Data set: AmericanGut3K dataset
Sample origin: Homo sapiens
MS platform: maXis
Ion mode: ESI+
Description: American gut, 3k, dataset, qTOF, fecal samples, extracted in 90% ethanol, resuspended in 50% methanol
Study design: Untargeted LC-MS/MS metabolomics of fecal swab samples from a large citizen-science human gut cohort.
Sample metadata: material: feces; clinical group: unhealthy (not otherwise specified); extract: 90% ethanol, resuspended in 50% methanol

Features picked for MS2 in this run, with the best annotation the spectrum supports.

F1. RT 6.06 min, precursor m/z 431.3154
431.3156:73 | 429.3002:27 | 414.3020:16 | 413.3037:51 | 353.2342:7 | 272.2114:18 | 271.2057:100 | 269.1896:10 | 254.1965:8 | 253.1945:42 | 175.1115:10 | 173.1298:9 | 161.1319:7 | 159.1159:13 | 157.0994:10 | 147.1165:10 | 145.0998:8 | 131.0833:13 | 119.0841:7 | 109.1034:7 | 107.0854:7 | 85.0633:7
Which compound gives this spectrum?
Ion formula C27H43O4+; adduct and structure open. Likely class: Steroids and steroid derivatives. (p = 1.00)

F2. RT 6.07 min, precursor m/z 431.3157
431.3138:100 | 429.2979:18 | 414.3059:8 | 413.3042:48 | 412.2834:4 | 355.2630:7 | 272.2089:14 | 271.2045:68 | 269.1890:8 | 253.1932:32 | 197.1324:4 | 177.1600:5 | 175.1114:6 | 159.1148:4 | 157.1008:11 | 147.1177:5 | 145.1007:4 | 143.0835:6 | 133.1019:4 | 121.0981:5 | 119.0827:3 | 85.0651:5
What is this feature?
Ion formula C27H43O4+; adduct and structure open. Likely class: Steroids and steroid derivatives. (p = 1.00)

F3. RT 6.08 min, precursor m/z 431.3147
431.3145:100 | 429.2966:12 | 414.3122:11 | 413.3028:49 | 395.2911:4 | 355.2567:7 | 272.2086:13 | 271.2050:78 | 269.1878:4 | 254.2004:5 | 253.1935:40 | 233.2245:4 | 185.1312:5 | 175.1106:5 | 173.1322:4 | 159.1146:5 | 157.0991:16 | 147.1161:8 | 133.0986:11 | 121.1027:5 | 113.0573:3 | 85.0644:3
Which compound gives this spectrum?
Ion formula C27H43O4+; adduct and structure open. Likely class: Steroids and steroid derivatives. (p = 1.00)

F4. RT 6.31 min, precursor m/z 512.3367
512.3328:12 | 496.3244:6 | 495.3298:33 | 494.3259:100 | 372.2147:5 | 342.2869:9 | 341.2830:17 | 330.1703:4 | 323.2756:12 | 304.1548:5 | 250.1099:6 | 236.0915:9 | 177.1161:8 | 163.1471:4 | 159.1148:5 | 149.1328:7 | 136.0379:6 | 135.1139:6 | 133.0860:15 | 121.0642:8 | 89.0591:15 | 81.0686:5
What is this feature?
Likely formula C31H45NO5 ([M+H]+, ion C31H46NO5+). Likely class: Steroids and steroid derivatives. (p = 0.96).
Chance of each structure for C31H45NO5 [M+H]+: CC(CCC(=O)Nc1ccc(O)c(C(=O)O)c1)C1CCC2C3CCC4CC(O)CCC4(C)C3CCC12C (in silico): 0.15; CC(CCC(=O)Nc1ccc(O)c(C(=O)O)c1)C1CCC2C3C(O)CC4CCCCC4(C)C3CCC12C: 0.03; not listed: 0.82

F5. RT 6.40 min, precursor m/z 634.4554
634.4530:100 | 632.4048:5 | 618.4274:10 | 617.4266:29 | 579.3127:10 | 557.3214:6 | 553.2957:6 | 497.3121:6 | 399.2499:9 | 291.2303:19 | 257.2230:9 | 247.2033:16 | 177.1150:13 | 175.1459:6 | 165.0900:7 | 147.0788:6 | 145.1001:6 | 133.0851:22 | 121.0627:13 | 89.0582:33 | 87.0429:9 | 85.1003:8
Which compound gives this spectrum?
Nonoxynol-9, CCCCCCCCCc1ccc(OCCOCCOCCOCCOCCOCCOCCOCCOCCO)cc1 or a close isomer (C33H60O10, [M+NH4]+). (p = 0.93).
Chance of each structure for C33H60O10 [M+NH4]+: Nonoxynol-9, CCCCCCCCCc1ccc(OCCOCCOCCOCCOCCOCCOCCOCCOCCO)cc1: 0.42; CCCCCCC(C)(C)c1ccc(OCCOCCOCCOCCOCCOCCOCCOCCOCCO)cc1: 0.08; CCC(C)CC(C)(CC)c1ccc(OCCOCCOCCOCCOCCOCCOCCOCCOCCO)cc1: 0.04; not listed: 0.46

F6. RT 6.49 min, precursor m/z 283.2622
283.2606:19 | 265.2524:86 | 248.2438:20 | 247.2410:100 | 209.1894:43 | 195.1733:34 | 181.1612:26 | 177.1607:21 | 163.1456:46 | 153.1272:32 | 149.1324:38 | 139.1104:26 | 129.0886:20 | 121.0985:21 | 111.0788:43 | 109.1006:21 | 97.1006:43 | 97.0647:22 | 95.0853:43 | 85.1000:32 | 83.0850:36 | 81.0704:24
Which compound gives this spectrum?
Ion formula C18H35O2+; adduct and structure open. (p = 1.00)

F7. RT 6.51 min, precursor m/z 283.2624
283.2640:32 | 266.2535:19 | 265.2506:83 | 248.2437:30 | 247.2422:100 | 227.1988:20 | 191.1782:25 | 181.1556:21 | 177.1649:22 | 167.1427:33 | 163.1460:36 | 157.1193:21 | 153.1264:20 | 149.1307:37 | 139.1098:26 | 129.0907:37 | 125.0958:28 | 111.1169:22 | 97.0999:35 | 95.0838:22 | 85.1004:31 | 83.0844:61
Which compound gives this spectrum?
Ion formula C18H35O2+; adduct and structure open. (p = 1.00)

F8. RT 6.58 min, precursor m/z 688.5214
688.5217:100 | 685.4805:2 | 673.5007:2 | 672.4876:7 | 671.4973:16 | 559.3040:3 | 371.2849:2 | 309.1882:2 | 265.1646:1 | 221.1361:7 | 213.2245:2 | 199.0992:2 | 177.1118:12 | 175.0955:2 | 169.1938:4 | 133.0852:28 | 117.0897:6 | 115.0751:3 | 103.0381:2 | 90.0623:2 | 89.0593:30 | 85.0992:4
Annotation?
Ion formula C34H74NO12+; adduct and structure open. Likely class: Organooxygen compounds. (p = 0.95)

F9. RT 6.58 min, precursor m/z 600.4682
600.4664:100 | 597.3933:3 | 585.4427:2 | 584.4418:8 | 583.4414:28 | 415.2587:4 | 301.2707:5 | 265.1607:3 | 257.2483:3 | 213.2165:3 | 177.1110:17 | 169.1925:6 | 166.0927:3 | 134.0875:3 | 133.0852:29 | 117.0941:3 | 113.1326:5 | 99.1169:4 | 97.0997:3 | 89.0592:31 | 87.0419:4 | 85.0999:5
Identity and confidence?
Tentative: Polidocanol (C30H62O10, [M+NH4]+), CCCCCCCCCCCCOCCOCCOCCOCCOCCOCCOCCOCCOCCO, or a close isomer. The spectrum does not place double bonds or branches. Compound class: Organic oxygen compounds / Organooxygen compounds.

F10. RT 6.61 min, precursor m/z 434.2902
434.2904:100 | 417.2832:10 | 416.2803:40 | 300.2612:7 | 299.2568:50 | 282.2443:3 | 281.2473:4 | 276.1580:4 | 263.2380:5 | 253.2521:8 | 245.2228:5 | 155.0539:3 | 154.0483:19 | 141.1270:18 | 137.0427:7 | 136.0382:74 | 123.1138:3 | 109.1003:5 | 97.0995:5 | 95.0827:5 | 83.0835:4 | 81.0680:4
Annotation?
Likely formula C25H39NO5 ([M+H]+, ion C25H40NO5+). Likely class: Benzene and substituted derivatives. (p = 0.95)

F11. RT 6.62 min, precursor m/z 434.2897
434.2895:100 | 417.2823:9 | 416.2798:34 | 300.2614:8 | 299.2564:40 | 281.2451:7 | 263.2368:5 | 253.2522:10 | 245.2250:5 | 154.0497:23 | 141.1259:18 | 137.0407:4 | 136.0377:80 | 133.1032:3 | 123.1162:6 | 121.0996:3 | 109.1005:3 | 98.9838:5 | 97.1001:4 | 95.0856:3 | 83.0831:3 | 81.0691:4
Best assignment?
Ion formula C25H40NO5+; adduct and structure open. Likely class: Benzene and substituted derivatives. (p = 0.99)

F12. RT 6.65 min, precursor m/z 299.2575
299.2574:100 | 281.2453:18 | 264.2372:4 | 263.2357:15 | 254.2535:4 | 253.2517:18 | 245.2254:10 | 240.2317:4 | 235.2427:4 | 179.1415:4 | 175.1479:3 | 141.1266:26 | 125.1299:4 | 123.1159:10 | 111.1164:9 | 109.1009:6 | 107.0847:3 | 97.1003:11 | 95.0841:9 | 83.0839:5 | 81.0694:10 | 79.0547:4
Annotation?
Ion formula C18H35O3+; adduct and structure open. (p = 1.00)

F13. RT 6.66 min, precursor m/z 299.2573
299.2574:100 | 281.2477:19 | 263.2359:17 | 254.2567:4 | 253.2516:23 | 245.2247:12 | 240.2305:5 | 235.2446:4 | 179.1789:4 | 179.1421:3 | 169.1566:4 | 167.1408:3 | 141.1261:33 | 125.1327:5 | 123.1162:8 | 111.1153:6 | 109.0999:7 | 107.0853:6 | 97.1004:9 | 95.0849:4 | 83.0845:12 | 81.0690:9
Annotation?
Ion formula C18H35O3+; adduct and structure open. (p = 1.00)

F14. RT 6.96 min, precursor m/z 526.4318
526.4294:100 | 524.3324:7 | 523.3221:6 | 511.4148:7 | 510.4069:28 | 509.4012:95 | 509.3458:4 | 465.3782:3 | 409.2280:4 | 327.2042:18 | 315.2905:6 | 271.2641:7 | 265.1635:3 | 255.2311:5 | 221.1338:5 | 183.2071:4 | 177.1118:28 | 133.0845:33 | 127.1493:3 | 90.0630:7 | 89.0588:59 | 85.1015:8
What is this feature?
Likely formula C27H56O8 ([M+NH4]+, ion C27H60NO8+). Likely class: Organooxygen compounds. (p = 0.91).
Chance of each structure for C27H56O8 [M+NH4]+: CCCCCCCCCCCCCOCCOCCOCCOCCOCCOCCOCCO: 0.23; CC(C)CCCCCCCCCCOCCOCCOCCOCCOCCOCCOCCO: 0.16; not listed: 0.61

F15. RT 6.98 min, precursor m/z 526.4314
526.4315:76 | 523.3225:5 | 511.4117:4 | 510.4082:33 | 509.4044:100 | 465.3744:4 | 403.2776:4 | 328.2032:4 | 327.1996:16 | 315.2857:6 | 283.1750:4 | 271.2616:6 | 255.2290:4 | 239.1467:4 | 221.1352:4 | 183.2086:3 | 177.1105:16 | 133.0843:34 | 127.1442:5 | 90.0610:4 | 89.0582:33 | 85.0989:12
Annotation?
Likely formula C27H56O8 ([M+NH4]+, ion C27H60NO8+). Likely class: Organooxygen compounds. (p = 0.91).
Chance of each structure for C27H56O8 [M+NH4]+: CCCCCCCCCCCCCOCCOCCOCCOCCOCCOCCOCCO: 0.23; CC(C)CCCCCCCCCCOCCOCCOCCOCCOCCOCCOCCO: 0.16; not listed: 0.61

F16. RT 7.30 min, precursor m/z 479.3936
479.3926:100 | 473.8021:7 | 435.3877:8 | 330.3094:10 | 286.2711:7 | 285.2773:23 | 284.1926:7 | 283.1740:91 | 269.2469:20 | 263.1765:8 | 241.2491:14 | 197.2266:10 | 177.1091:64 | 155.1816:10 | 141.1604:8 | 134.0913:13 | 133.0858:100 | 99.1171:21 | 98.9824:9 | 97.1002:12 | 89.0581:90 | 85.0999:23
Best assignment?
Likely formula C26H54O7 ([M+H]+, ion C26H55O7+). Likely class: Organooxygen compounds. (p = 0.94).
Chance of each structure for C26H54O7 [M+H]+: 3,6,9,12,15,18-Hexaoxadotriacontan-1-ol, CCCCCCCCCCCCCCOCCOCCOCCOCCOCCOCCO: 0.47; not listed: 0.53

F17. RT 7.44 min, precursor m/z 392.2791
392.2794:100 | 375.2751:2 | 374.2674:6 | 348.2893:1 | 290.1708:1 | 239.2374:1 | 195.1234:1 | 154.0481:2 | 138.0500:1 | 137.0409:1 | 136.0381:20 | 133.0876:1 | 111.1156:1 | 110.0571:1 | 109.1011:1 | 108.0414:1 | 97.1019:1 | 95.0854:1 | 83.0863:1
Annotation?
Ion formula C23H38NO4+; adduct and structure open. Likely class: Benzene and substituted derivatives. (p = 1.00)

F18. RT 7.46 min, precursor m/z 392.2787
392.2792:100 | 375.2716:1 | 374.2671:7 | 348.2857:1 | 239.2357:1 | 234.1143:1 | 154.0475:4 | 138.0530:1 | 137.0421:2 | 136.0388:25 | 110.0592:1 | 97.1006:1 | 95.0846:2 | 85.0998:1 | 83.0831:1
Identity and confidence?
Ion formula C23H38NO4+; adduct and structure open. Likely class: Benzene and substituted derivatives. (p = 1.00)

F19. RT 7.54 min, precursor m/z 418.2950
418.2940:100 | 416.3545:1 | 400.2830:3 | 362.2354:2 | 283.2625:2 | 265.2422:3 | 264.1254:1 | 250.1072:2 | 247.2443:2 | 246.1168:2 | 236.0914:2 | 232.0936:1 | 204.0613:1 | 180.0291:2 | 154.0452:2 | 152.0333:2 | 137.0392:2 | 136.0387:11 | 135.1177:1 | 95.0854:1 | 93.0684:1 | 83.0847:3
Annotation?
Ion formula C25H40NO4+; adduct and structure open. Likely class: Benzene and substituted derivatives. (p = 0.95)

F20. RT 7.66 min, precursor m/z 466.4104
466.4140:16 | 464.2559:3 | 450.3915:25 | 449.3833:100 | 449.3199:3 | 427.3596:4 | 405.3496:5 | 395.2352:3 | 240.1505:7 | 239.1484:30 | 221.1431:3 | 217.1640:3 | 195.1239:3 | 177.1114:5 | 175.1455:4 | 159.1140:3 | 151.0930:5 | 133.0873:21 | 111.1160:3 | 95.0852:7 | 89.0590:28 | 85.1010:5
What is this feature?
Ion formula C25H56NO6+; adduct and structure open. Likely class: Organooxygen compounds. (p = 0.99)

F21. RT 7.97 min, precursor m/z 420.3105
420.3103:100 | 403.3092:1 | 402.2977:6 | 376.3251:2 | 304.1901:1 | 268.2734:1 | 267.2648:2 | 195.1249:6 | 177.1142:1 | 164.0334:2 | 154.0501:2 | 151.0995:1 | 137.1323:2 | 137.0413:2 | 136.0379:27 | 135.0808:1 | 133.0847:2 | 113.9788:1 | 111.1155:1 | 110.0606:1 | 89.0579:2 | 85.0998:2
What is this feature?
Ion formula C25H42NO4+; adduct and structure open. Likely class: Benzene and substituted derivatives. (p = 1.00)

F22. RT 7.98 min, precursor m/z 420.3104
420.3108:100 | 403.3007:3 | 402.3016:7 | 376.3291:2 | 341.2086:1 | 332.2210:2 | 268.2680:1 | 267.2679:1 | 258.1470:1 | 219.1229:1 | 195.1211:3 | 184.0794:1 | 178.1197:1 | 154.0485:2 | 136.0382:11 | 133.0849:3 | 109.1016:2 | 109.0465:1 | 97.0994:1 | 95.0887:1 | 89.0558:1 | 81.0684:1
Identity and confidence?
Ion formula C25H42NO4+; adduct and structure open. (p = 0.94).
Chance of each structure for C25H41NO4 [M+H]+: 2-hydroxy-5-(octadecanoylamino)benzoic acid, CCCCCCCCCCCCCCCCCC(=O)Nc1ccc(O)c(C(=O)O)c1: 0.09; 2-hydroxy-5-(1-oxooctadecan-9-ylamino)benzoic acid, CCCCCCCCCC(CCCCCCCC=O)Nc1ccc(O)c(C(=O)O)c1: 0.04; not listed: 0.87

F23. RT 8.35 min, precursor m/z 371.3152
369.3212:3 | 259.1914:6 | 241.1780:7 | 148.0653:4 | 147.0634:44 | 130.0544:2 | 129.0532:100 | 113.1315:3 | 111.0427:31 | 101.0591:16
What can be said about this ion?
Formula C22H42O4, ion [M+H]+. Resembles Di(2-ethylhexyl) adipate (CCCCC(CC)COC(=O)CCCCC(=O)OCC(CC)CCCC) but not peak for peak; possibly an isomer. (Lipids and lipid-like molecules / Fatty Acyls)

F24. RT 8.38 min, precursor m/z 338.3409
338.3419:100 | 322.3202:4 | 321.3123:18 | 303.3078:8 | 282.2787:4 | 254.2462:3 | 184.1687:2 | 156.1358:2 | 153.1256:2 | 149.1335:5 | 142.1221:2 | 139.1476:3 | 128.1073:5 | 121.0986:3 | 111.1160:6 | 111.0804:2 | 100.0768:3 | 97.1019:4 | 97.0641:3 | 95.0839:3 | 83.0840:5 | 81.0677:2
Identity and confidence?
Likely formula C22H43NO ([M+H]+, ion C22H44NO+). Likely class: Fatty Acyls. (p = 0.96)

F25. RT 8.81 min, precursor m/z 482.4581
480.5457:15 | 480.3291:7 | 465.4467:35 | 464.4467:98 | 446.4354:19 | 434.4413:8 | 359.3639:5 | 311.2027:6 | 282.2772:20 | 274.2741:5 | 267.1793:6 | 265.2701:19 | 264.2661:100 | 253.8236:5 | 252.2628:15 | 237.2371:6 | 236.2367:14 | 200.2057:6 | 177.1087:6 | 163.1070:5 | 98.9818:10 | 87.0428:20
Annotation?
Cer 18:1;O2/12:0, C30H59NO3, [M+H]+; ceramide by its class-specific fragments.
